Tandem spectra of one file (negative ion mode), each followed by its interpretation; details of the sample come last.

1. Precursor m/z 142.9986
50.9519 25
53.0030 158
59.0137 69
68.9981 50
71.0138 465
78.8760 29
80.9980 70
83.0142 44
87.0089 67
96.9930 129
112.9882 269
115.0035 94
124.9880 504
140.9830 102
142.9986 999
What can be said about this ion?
Ion formula C5H3O5-; adduct and structure open. Collision energy 27.5.
Peak assignments: 53.0030 C3HO- (C2H2O4 lost); 59.0137 C2H3O2- (C3O3 lost); 68.9981 C3HO2- (C2H2O3 lost); 71.0138 C3H3O2- (C2O3 lost); 80.9980 C4HO2- (CH2O3 lost); 87.0089 C3H3O3- (C2O2 lost); 96.9930 C4HO3- (CH2O2 lost); 112.9882 C4HO4- (CH2O lost); 115.0035 C4H3O4- (CO lost); 142.9986 C5H3O5- precursor

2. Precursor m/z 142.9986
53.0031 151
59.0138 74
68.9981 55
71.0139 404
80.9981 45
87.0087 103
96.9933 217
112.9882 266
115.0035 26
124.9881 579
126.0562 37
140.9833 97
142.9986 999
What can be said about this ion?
Ion formula C5H3O5-; adduct and structure open. Collision energy 27.5.
Peak assignments: 53.0031 C3HO- (C2H2O4 lost); 59.0138 C2H3O2- (C3O3 lost); 68.9981 C3HO2- (C2H2O3 lost); 71.0139 C3H3O2- (C2O3 lost); 80.9981 C4HO2- (CH2O3 lost); 87.0087 C3H3O3- (C2O2 lost); 96.9933 C4HO3- (CH2O2 lost); 112.9882 C4HO4- (CH2O lost); 115.0035 C4H3O4- (CO lost); 142.9986 C5H3O5- precursor

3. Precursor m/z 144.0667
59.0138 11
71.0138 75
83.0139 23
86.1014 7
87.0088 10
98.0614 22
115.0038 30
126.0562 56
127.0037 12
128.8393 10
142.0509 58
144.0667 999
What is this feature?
Formula only (level 4): ion C6H10NO3-; adduct uncertain. Collision energy 27.5.
Peak assignments: 59.0138 C2H3O2- (C4H7NO lost); 71.0138 C3H3O2- (C3H7NO lost); 83.0139 C4H3O2- (C2H7NO lost); 87.0088 C3H3O3- (C3H7N lost); 98.0614 C5H8NO- (CH2O2 lost); 126.0562 C6H8NO2- (H2O lost); 144.0667 C6H10NO3- precursor

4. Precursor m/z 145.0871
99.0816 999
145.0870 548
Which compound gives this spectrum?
Ion formula C7H13O3-; adduct and structure open. Collision energy 27.5.
Peak assignments: 99.0816 C6H11O- (CH2O2 lost); 145.0870 C7H13O3- precursor

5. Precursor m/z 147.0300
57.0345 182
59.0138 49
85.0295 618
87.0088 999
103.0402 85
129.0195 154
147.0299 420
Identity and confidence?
[M-H]- of Citramalic acid (C5H8O5); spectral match. OC(=O)CC(C)(O)C(=O)O. Belongs to Fatty Acyls. Collision energy 27.5.
Peak assignments: 57.0345 C3H5O- (C2H2O4 lost); 59.0138 C2H3O2- acetate or sugar cross-ring ion; 85.0295 C4H5O2- (CH2O3 lost); 87.0088 C3H3O3- (C2H4O2 lost); 103.0402 C4H7O3- (CO2 lost); 129.0195 C5H5O4- (H2O lost); 147.0299 C5H7O5- precursor

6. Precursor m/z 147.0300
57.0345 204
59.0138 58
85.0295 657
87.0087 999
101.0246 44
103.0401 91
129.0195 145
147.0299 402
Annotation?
Ion formula C5H7O5-; adduct and structure open. Collision energy 27.5.
Peak assignments: 57.0345 C3H5O- (C2H2O4 lost); 59.0138 C2H3O2- (C3H4O3 lost); 85.0295 C4H5O2- (CH2O3 lost); 87.0087 C3H3O3- (C2H4O2 lost); 101.0246 C4H5O3- (CH2O2 lost); 103.0401 C4H7O3- (CO2 lost); 129.0195 C5H5O4- (H2O lost); 147.0299 C5H7O5- precursor

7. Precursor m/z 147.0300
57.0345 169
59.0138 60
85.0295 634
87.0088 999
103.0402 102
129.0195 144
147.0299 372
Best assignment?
Ion formula C5H7O5-; adduct and structure open. Collision energy 27.5.
Peak assignments: 57.0345 C3H5O- (C2H2O4 lost); 59.0138 C2H3O2- (C3H4O3 lost); 85.0295 C4H5O2- (CH2O3 lost); 87.0088 C3H3O3- (C2H4O2 lost); 103.0402 C4H7O3- (CO2 lost); 129.0195 C5H5O4- (H2O lost); 147.0299 C5H7O5- precursor

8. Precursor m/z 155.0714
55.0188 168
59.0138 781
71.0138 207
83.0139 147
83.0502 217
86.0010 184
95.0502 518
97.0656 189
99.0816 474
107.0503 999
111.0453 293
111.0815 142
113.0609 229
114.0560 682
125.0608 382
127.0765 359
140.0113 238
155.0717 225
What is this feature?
Ion formula C8H11O3-; adduct and structure open. Collision energy 27.5.
Peak assignments: 55.0188 C3H3O-; 59.0138 C2H3O2- (C6H8O lost); 71.0138 C3H3O2- (C5H8O lost); 83.0139 C4H3O2- (C4H8O lost); 83.0502 C5H7O- (C3H4O2 lost); 95.0502 C6H7O- (C2H4O2 lost); 97.0656 C6H9O- (C2H2O2 lost); 99.0816 C6H11O- (C2O2 lost); 107.0503 C7H7O- (CH4O2 lost); 111.0453 C6H7O2- (C2H4O lost); 111.0815 C7H11O- (CO2 lost); 113.0609 C6H9O2- (C2H2O lost); 125.0608 C7H9O2- (CH2O lost); 127.0765 C7H11O2- (CO lost); 155.0717 C8H11O3- precursor

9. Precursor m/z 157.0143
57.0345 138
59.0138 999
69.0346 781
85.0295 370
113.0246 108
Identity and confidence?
C6H5O5-; most likely C6H6O5 as [M-H]-. No structure assigned. Collision energy 27.5.
Peak assignments: 57.0345 C3H5O- (C3O4 lost); 59.0138 C2H3O2- (C4H2O3 lost); 69.0346 C4H5O- (C2O4 lost); 85.0295 C4H5O2- (C2O3 lost); 113.0246 C5H5O3- (CO2 lost)
Chance of each structure for C6H6O5 [M-H]-: 0.07 2-[(2S)-3-hydroxy-5-oxo-2H-furan-2-yl]acetic acid, O=C(O)CC1OC(=O)C=C1O; 0.06 2-(2-hydroxy-5-oxofuran-2-yl)acetic acid, O=C(O)CC1(O)C=CC(=O)O1; 0.04 2-(4-hydroxy-5-oxo-2H-furan-2-yl)acetic acid, O=C(O)CC1C=C(O)C(=O)O1; 0.83 something else

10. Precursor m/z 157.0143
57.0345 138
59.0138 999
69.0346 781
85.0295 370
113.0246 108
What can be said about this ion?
C6H5O5-; most likely C6H6O5 as [M-H]-. No structure assigned. Collision energy 27.5.
Peak assignments: 57.0345 C3H5O- (C3O4 lost); 59.0138 C2H3O2- (C4H2O3 lost); 69.0346 C4H5O- (C2O4 lost); 85.0295 C4H5O2- (C2O3 lost); 113.0246 C5H5O3- (CO2 lost)
Chance of each structure for C6H6O5 [M-H]-: 0.07 2-[(2S)-3-hydroxy-5-oxo-2H-furan-2-yl]acetic acid, O=C(O)CC1OC(=O)C=C1O; 0.06 2-(2-hydroxy-5-oxofuran-2-yl)acetic acid, O=C(O)CC1(O)C=CC(=O)O1; 0.04 2-(4-hydroxy-5-oxo-2H-furan-2-yl)acetic acid, O=C(O)CC1C=C(O)C(=O)O1; 0.83 something else

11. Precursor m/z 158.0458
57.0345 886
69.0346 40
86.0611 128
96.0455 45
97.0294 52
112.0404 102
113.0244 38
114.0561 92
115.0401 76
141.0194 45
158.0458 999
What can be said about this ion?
Ion formula C6H8NO4-; adduct and structure open. Collision energy 27.5.
Peak assignments: 57.0345 C3H5O-; 69.0346 C4H5O- (C2H3NO3 lost); 86.0611 C4H8NO- (C2O3 lost); 96.0455 C5H6NO- (CH2O3 lost); 97.0294 C5H5O2- (CH3NO2 lost); 112.0404 C5H6NO2- (CH2O2 lost); 113.0244 C5H5O3- (CH3NO lost); 114.0561 C5H8NO2- (CO2 lost); 115.0401 C5H7O3- (HNCO lost); 141.0194 C6H5O4- (NH3 lost); 158.0458 C6H8NO4- precursor

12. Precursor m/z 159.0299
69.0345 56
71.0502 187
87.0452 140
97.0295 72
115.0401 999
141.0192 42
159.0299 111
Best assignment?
C6H7O5-; most likely C6H8O5 as [M-H]-. No structure assigned. Collision energy 27.5.
Peak assignments: 69.0345 C4H5O- (C2H2O4 lost); 71.0502 C4H7O- (C2O4 lost); 87.0452 C4H7O2- (C2O3 lost); 97.0295 C5H5O2- (CH2O3 lost); 115.0401 C5H7O3- (CO2 lost); 141.0192 C6H5O4- (H2O lost); 159.0299 C6H7O5- precursor

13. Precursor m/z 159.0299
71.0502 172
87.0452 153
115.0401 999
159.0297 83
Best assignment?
C6H7O5-; most likely C6H8O5 as [M-H]-. No structure assigned. Collision energy 27.5.
Peak assignments: 71.0502 C4H7O- (C2O4 lost); 87.0452 C4H7O2- (C2O3 lost); 115.0401 C5H7O3- (CO2 lost); 159.0297 C6H7O5- precursor

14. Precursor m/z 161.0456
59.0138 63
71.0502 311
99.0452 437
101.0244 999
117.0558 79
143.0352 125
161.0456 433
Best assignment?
Ion formula C6H9O5-; adduct and structure open. Collision energy 27.5.
Peak assignments: 59.0138 C2H3O2-; 71.0502 C4H7O- (C2H2O4 lost); 99.0452 C5H7O2- (CH2O3 lost); 101.0244 C4H5O3- (C2H4O2 lost); 117.0558 C5H9O3- (CO2 lost); 143.0352 C6H7O4- (H2O lost); 161.0456 C6H9O5- precursor

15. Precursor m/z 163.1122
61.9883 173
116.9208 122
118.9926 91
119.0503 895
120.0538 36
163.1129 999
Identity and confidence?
Ion formula C11H15O-; adduct and structure open. Collision energy 27.5.
Peak assignments: 119.0503 C8H7O- (C3H8 lost); 163.1129 C11H15O- precursor

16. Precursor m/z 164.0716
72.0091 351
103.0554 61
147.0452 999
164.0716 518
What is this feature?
Best structure, with high confidence: Phenylalanine, NC(Cc1ccccc1)C(=O)O (C9H11NO2, [M-H]-). Likely class: Carboxylic acids and derivatives. Collision energy 27.5.
Peak assignments: 72.0091 C2H2NO2- (C7H8 lost); 103.0554 C8H7- (CH3NO2 lost); 147.0452 C9H7O2- (NH3 lost); 164.0716 C9H10NO2- precursor
Chance of each structure for C9H11NO2 [M-H]-: 0.97 Phenylalanine, NC(Cc1ccccc1)C(=O)O; 0.03 something else

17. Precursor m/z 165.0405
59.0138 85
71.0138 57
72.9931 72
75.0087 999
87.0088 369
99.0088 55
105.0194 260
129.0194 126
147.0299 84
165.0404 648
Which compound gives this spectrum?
Ion formula C5H9O6-; adduct and structure open. Likely class: Organooxygen compounds. Collision energy 27.5.
Peak assignments: 59.0138 C2H3O2-; 71.0138 C3H3O2- (C2H6O4 lost); 72.9931 C2HO3- (C3H8O3 lost); 75.0087 C2H3O3- (C3H6O3 lost); 87.0088 C3H3O3- (C2H6O3 lost); 99.0088 C4H3O3- (CH6O3 lost); 105.0194 C3H5O4- (C2H4O2 lost); 129.0194 C5H5O4- (2 H2O lost); 147.0299 C5H7O5- (H2O lost); 165.0404 C5H9O6- precursor

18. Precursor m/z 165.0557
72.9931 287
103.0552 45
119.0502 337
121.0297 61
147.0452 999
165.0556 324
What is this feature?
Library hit: 3-phenyllactic acid; C9H10O3; [M-H]-; O=C(O)C(O)Cc1ccccc1. The isomer Tropic acid (O=C(O)C(CO)c1ccccc1) fits about as well. Belongs to Phenylpropanoids and polyketides > Phenylpropanoic acids. Collision energy 27.5.
Peak assignments: 72.9931 C2HO3- (C7H8 lost); 103.0552 C8H7- (CH2O3 lost); 119.0502 C8H7O- (CH2O2 lost); 147.0452 C9H7O2- (H2O lost); 165.0556 C9H9O3- precursor

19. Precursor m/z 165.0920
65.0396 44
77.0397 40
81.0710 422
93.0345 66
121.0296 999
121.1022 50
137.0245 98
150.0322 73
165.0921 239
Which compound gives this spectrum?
C10H13O2-; most likely C10H14O2 as [M-H]-. No structure assigned. Collision energy 27.5.
Peak assignments: 65.0396 C5H5-; 77.0397 C6H5- (C4H8O2 lost); 81.0710 C6H9- (C4H4O2 lost); 93.0345 C6H5O- (C4H8O lost); 121.0296 C7H5O2- (C3H8 lost); 121.1022 C9H13- (CO2 lost); 165.0921 C10H13O2- precursor

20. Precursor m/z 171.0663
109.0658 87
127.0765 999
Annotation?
C8H11O4-; most likely C8H12O4 as [M-H]-. No structure assigned. Collision energy 27.5.
Peak assignments: 109.0658 C7H9O- (CH2O3 lost); 127.0765 C7H11O2- (CO2 lost)
Chance of each structure for C8H12O4 [M-H]-: 0.11 1,2-Cyclohexanedicarboxylic acid, O=C(O)C1CCCCC1C(=O)O; 0.89 something else

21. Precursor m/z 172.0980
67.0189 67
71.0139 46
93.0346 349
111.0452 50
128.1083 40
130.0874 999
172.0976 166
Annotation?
C8H14NO3-; most likely C8H15NO3 as [M-H]-. No structure assigned. Likely class: Carboxylic acids and derivatives. Collision energy 27.5.
Peak assignments: 67.0189 C4H3O-; 71.0139 C3H3O2-; 93.0346 C6H5O- (C2H9NO2 lost); 111.0452 C6H7O2- (C2H7NO lost); 128.1083 C7H14NO- (CO2 lost); 130.0874 C6H12NO2- (C2H2O lost); 172.0976 C8H14NO3- precursor
Chance of each structure for C8H15NO3 [M-H]-: 0.06 N-acetyl-l-leucine, CC(=O)NC(CC(C)C)C(=O)O; 0.06 N-acetyl-d-norleucine, CCCCC(NC(C)=O)C(=O)O; 0.05 N-Acetyl-allo-isoleucine, CCC(C)C(NC(C)=O)C(=O)O; 0.83 something else

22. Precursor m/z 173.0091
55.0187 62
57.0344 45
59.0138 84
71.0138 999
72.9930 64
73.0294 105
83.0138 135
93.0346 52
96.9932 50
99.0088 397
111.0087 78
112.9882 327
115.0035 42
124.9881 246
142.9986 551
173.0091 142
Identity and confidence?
[M-H]- of Dehydroascorbic acid (C6H6O6); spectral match. O=C1OC(C(O)CO)C(=O)C1=O. Compound class: Lactones. Collision energy 27.5.
Peak assignments: 55.0187 C3H3O-; 57.0344 C3H5O-; 59.0138 C2H3O2- acetate or sugar cross-ring ion; 71.0138 C3H3O2-; 72.9930 C2HO3-; 73.0294 C3H5O2- (C3O4 lost); 83.0138 C4H3O2- (C2H2O4 lost); 96.9932 C4HO3- (C2H4O3 lost); 99.0088 C4H3O3- (C2H2O3 lost); 111.0087 C5H3O3- (CH2O3 lost); 112.9882 C4HO4- (piece *C1OC(=O)C(=O)C1=O); 115.0035 C4H3O4- (C2H2O2 lost); 142.9986 C5H3O5- (CH2O lost); 173.0091 C6H5O6- precursor

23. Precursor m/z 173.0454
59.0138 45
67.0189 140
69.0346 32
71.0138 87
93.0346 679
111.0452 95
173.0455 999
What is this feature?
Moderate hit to shikimic acid, OC1C=C(C(=O)O)CC(O)C1O; C7H10O5 as [M-H]-. The formula is firmer than the structure. Class: Organic oxygen compounds / Organooxygen compounds. Collision energy 27.5.
Peak assignments: 59.0138 C2H3O2-; 69.0346 C4H5O-; 71.0138 C3H3O2-; 93.0346 C6H5O- (CH4O4 lost); 111.0452 C6H7O2- (CH2O3 lost); 173.0455 C7H9O5- precursor

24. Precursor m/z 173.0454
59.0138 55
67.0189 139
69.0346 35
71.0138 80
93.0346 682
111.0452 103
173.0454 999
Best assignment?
C7H10O5, [M-H]-: shikimic acid or an isomer (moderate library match). O=C(O)C1=CC(O)C(O)C(O)C1. Compound class: Organic oxygen compounds > Organooxygen compounds. Collision energy 27.5.
Peak assignments: 59.0138 C2H3O2-; 69.0346 C4H5O-; 71.0138 C3H3O2-; 93.0346 C6H5O- (CH4O4 lost); 111.0452 C6H7O2- (CH2O3 lost); 173.0454 C7H9O5- precursor

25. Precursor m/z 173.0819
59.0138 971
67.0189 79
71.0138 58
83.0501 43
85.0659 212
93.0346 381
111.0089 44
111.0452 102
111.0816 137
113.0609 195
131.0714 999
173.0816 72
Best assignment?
Ion formula C8H13O4-; adduct and structure open. Collision energy 27.5.
Peak assignments: 59.0138 C2H3O2-; 67.0189 C4H3O-; 71.0138 C3H3O2-; 83.0501 C5H7O- (C3H6O3 lost); 85.0659 C5H9O- (C3H4O3 lost); 93.0346 C6H5O- (C2H8O3 lost); 111.0089 C5H3O3- (C3H10O lost); 111.0452 C6H7O2- (C2H6O2 lost); 111.0816 C7H11O- (CH2O3 lost); 113.0609 C6H9O2- (C2H4O2 lost); 131.0714 C6H11O3- (C2H2O lost); 173.0816 C8H13O4- precursor

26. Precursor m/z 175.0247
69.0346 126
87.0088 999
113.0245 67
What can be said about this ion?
Ion formula C6H7O6-; adduct and structure open. Collision energy 27.5.
Peak assignments: 69.0346 C4H5O-; 87.0088 C3H3O3- (C3H4O3 lost); 113.0245 C5H5O3- (CH2O3 lost)

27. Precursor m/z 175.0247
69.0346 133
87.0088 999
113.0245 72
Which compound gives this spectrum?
Ion formula C6H7O6-; adduct and structure open. Collision energy 27.5.
Peak assignments: 69.0346 C4H5O-; 87.0088 C3H3O3- (C3H4O3 lost); 113.0245 C5H5O3- (CH2O3 lost)

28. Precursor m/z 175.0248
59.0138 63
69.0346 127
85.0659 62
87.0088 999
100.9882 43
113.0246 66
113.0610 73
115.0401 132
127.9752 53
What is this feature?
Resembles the [M-H]- spectrum of Citramalic acid (CC(O)(CC(=O)O)C(=O)O, m/z 147.0299); the precursor differs by +CO. (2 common, 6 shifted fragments) Formula C6H8O6, [M-H]-. The formula is firmer than the structure. Collision energy 27.5.
Peak assignments: 59.0138 C2H3O2-; 69.0346 C4H5O-; 87.0088 C3H3O3- (C3H4O3 lost); 113.0246 C5H5O3- (CH2O3 lost)

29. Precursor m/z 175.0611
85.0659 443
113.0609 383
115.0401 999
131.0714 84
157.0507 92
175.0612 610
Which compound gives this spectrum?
Putatively 2-Isopropylmalic acid (C7H12O5, [M-H]-): CC(C)C(O)(CC(=O)O)C(=O)O Isomers are not excluded. Belongs to Lipids and lipid-like molecules / Fatty Acyls. Collision energy 27.5.
Peak assignments: 85.0659 C5H9O- (C2H2O4 lost); 113.0609 C6H9O2- (CH2O3 lost); 115.0401 C5H7O3- (piece *C(O)(C(=O)O)C(C)C); 131.0714 C6H11O3- (CO2 lost); 157.0507 C7H9O4- (H2O lost); 175.0612 C7H11O5- precursor

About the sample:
Organism listed for the study: Biancaea decapetala
Acquired on: Q Exactive
Project: Reference metabolome of Biancaea decapetala, several tissues, redundant spectra removed
